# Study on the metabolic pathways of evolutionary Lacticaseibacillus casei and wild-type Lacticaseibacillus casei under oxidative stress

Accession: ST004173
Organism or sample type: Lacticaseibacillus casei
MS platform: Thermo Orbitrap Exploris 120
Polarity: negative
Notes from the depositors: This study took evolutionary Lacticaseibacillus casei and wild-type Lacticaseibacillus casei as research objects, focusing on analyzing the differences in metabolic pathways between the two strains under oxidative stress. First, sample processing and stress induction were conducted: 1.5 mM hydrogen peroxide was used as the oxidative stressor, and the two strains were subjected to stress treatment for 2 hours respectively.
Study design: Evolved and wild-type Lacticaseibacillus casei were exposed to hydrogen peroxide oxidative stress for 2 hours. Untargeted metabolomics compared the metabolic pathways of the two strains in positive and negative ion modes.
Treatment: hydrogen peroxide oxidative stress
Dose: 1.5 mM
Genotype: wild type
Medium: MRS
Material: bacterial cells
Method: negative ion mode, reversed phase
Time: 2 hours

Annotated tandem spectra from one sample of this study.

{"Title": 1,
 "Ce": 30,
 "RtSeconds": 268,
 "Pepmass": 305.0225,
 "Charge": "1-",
 "peaks": {"269.0456": [100, "C15H9O5- (loss of HCl)"],"270.0497": 3}}
Interpretation: C15H10ClO5-; most likely C15H10O5 as [M+Cl]-. No structure assigned.
Possible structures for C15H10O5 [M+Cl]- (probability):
- 0.13 Apigenin, O=c1cc(-c2ccc(O)cc2)oc2cc(O)cc(O)c12
- 0.03 Galangin, O=c1c(O)c(-c2ccccc2)oc2cc(O)cc(O)c12
- 0.84 other

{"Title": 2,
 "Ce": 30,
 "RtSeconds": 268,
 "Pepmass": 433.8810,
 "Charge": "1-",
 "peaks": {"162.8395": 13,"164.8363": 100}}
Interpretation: Unknown.

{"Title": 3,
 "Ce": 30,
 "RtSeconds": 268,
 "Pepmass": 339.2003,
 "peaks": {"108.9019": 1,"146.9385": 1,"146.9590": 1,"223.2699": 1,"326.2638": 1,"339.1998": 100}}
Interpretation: Unknown.

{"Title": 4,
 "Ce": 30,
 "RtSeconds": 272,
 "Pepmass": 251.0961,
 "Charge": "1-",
 "peaks": {"55.0202": 1,"76.9701": [3, "CHO2S-"],"79.9573": 6,"120.9602": [49, "C2HO4S-"],"130.0873": 1,"165.8528": 1,"251.0957": [100, "C10H19O5S- (precursor)"]}}
Interpretation: C10H19O5S-; most likely C10H20O5S as [M-H]-. No structure assigned. Class: Organic sulfonic acids and derivatives.
Possible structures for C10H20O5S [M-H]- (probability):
- 0.47 2-octoxy-2-oxoethanesulfonic acid, CCCCCCCCOC(=O)CS(=O)(=O)O
- 0.06 2-(6-methylheptoxy)-2-oxoethanesulfonic acid, CC(C)CCCCCOC(=O)CS(=O)(=O)O
- 0.05 CCCCC(CC)COC(=O)CS(=O)(=O)O (in silico)
- 0.42 other

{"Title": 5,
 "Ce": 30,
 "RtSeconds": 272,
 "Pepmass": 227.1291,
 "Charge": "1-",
 "peaks": {"57.9759": 4,"165.1281": [13, "C11H17O- (loss of CH2O3)"],"183.1392": [100, "C11H19O2- (loss of CO2)"],"184.0748": 2,"209.1188": 4,"227.1297": [10, "C12H19O4- (precursor)"]}}
Interpretation: C12H19O4-; most likely C12H20O4 as [M-H]-. No structure assigned.

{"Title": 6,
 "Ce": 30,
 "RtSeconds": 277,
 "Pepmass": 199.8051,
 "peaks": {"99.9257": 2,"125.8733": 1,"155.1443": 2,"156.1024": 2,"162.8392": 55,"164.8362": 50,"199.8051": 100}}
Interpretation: No confident match or formula.

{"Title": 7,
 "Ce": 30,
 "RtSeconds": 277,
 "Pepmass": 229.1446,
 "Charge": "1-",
 "peaks": {"59.0138": [12, "C2H3O2-"],"116.9284": 11,"167.1443": [23, "C11H19O- (loss of CH2O3)"],"185.9637": 3,"211.1341": [100, "C12H19O3- (loss of H2O)"],"225.1513": 2,"229.1445": [95, "C12H21O4- (precursor)"]}}
Interpretation: Ion formula C12H21O4-; adduct and structure open. Class: Fatty Acyls.

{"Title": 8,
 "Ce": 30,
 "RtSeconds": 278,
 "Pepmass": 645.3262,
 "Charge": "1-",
 "peaks": {"78.9591": [15, "O3P-"],"96.9697": 2,"152.9959": [32, "C3H6O5P-"],"171.0065": [78, "C3H8O6P-"],"553.2786": [26, "C25H46O11P- (loss of C3H8O3)"],"554.2819": 2,"571.2901": 2,"645.3260": [100, "C28H54O14P- (precursor)"]}}
Interpretation: C28H54O14P- fits the precursor and fragments; [M-H]- of C28H55O14P. Structure not assigned.

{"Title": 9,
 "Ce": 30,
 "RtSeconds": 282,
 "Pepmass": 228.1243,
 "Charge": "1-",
 "peaks": {"59.0139": 3,"116.9287": 7,"130.0874": [12, "C6H12NO2- (loss of C5H6O2)"],"136.8667": 2,"156.1395": [10, "C9H18NO- (loss of C2O3)"],"184.1344": [100, "C10H18NO2- (loss of CO2)"]}}
Interpretation: C11H18NO4-; most likely C11H19NO4 as [M-H]-. No structure assigned. Class: Carboxylic acids and derivatives.

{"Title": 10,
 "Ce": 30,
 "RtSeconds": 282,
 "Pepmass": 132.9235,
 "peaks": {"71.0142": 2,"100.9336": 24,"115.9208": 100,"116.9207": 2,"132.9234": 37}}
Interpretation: No confident match or formula.

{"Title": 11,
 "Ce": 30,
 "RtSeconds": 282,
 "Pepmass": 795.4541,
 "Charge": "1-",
 "peaks": {"85.0296": [1, "C4H5O2-"],"89.0244": [1, "C3H5O3-"],"99.0088": [1, "C4H3O3-"],"101.0244": [2, "C4H5O3-"],"113.0244": [2, "C5H5O3-"],"119.0351": [1, "C4H7O4-"],"157.0144": [1, "C6H5O5-"],"161.0457": [1, "C6H9O5-"],"615.3910": [2, "C36H55O8-"],"795.4527": [100, "C42H67O14- (precursor)"]}}
Interpretation: C42H67O14-; most likely C42H68O14 as [M-H]-. No structure assigned. Class: Prenol lipids.
Possible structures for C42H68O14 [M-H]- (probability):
- 0.30 Soyasaponin III, CC1(C)CC(O)C2(C)CCC3(C)C(=CCC4C5(C)CCC(OC6OC(C(=O)O)C(O)C(O)C6OC6OC(CO)C(O)C(O)C6O)C(C)(CO)C5CCC43C)C2C1
- 0.05 CC1(C)CCC2(CO)C(O)CC3(C)C(=CCC4C5(C)CCC(OC6OC(C(=O)O)C(O)C(O)C6OC6OC(CO)C(O)C(O)C6O)C(C)(C)C5CCC43C)C2C1
- 0.04 CC1(C)CCC2(CO)C(O)CC3(C)C(=CCC4C5(C)CCC(OC6OC(C(=O)O)C(O)C(OC7OC(CO)C(O)C(O)C7O)C6O)C(C)(C)C5CCC43C)C2C1
- 0.61 other

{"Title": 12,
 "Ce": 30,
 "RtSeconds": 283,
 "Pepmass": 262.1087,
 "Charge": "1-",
 "peaks": {"77.0397": [10, "C6H5-"],"91.0553": [31, "C7H7-"],"114.0565": [6, "C5H8NO2-"],"114.0924": [23, "C6H12NO-"],"118.9001": 6,"126.0928": [10, "C7H12NO-"],"147.0453": [15, "C9H7O2-"],"164.0718": [100, "C9H10NO2- (loss of C5H6O2)"],"190.1238": [30, "C12H16NO- (loss of C2O3)"],"218.1189": [46, "C13H16NO2- (loss of CO2)"]}}
Interpretation: C14H16NO4-; most likely C14H17NO4 as [M-H]-. No structure assigned. Class: Carboxylic acids and derivatives.
Possible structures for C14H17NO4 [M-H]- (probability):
- 0.14 2-(2-oxopentanoylamino)-3-phenylpropanoic acid, CCCC(=O)C(=O)NC(Cc1ccccc1)C(=O)O
- 0.06 CC(C)C(=O)C(=O)NC(Cc1ccccc1)C(=O)O (in silico)
- 0.80 other

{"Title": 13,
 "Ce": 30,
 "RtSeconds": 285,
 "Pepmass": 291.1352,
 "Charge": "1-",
 "peaks": {"82.0662": [19, "C5H8N-"],"116.0507": [100, "C8H6N-"],"130.0877": [17, "C6H12NO2-"],"138.0800": [63, "C7H10N2O-•"],"143.0829": [16, "C6H11N2O2-"],"156.0671": [40, "C7H10NO3-"],"172.0647": [19, "C10H8N2O-•"],"199.8513": 35,"247.1458": [26, "C14H19N2O2- (loss of CO2)"],"291.1353": [30, "C15H19N2O4- (precursor)"]}}
Interpretation: C15H19N2O4-; most likely C15H20N2O4 as [M-H]-. No structure assigned. Class: Carboxylic acids and derivatives.
Possible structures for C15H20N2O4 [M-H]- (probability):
- 0.35 CC(C)CC(=NO)C(=O)NC(Cc1ccccc1)C(=O)O
- 0.65 other

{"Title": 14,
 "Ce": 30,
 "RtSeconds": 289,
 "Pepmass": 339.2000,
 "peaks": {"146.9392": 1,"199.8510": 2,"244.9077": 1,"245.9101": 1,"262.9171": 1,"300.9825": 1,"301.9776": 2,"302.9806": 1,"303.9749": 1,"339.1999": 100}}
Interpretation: No confident match or formula.

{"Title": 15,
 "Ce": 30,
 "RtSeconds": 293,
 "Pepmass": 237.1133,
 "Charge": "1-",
 "peaks": {"72.9930": [16, "C2HO3-"],"136.8918": 29,"137.8916": 6,"191.1079": [100, "C12H15O2- (loss of CH2O2)"],"193.1238": [20, "C12H17O2- (loss of CO2)"],"199.8510": 38,"200.8517": 11,"201.8500": 9,"219.1028": [52, "C13H15O3- (loss of H2O)"],"237.1135": [68, "C13H17O4- (precursor)"]}}
Interpretation: Ion formula C13H17O4-; adduct and structure open.

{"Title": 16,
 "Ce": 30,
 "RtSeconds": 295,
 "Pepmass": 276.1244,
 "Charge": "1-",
 "peaks": {"91.0555": [25, "C7H7-"],"128.0716": [45, "C6H10NO2-"],"134.8949": 8,"164.0719": [9, "C9H10NO2-"],"199.8521": 12,"200.8528": 8,"208.8266": 12,"232.1346": [100, "C14H18NO2- (loss of CO2)"],"232.1633": 8,"239.7993": 19}}
Interpretation: C15H18NO4-; most likely C15H19NO4 as [M-H]-. No structure assigned. Class: Carboxylic acids and derivatives.
Possible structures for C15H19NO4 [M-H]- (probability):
- 0.14 CC(C)CC(=O)C(=O)NC(Cc1ccccc1)C(=O)O (in silico)
- 0.04 CCC(C)C(=O)C(=O)NC(Cc1ccccc1)C(=O)O (in silico)
- 0.82 other

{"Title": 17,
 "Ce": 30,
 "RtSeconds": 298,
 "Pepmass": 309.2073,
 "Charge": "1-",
 "peaks": {"71.0501": [14, "C4H7O-"],"85.0659": [35, "C5H9O-"],"96.9600": 14,"199.1340": [56, "C11H19O3-"],"199.8515": 37,"213.1500": [34, "C12H21O3- (loss of C6H8O)"],"223.1342": [74, "C13H19O3- (loss of C5H10O)"],"237.1496": [40, "C14H21O3- (loss of C4H8O)"],"291.1970": [100, "C18H27O3- (loss of H2O)"],"309.2083": [31, "C18H29O4- (precursor)"]}}
Interpretation: C18H29O4-; most likely C18H30O4 as [M-H]-. No structure assigned.

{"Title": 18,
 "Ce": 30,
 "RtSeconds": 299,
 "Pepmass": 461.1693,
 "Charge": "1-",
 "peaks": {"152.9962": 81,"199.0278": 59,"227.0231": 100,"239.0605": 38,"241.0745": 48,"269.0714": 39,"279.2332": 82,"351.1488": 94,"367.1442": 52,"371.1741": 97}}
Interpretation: No annotation.

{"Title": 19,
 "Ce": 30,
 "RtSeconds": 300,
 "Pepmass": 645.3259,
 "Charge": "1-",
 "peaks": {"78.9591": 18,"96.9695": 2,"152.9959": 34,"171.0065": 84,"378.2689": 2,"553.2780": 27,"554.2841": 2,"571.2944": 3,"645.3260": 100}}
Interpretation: No confident match or formula.

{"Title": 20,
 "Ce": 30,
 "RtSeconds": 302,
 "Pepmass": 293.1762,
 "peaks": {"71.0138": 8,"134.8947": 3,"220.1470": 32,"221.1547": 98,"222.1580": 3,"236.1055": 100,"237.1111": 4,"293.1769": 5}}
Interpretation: Not annotated.
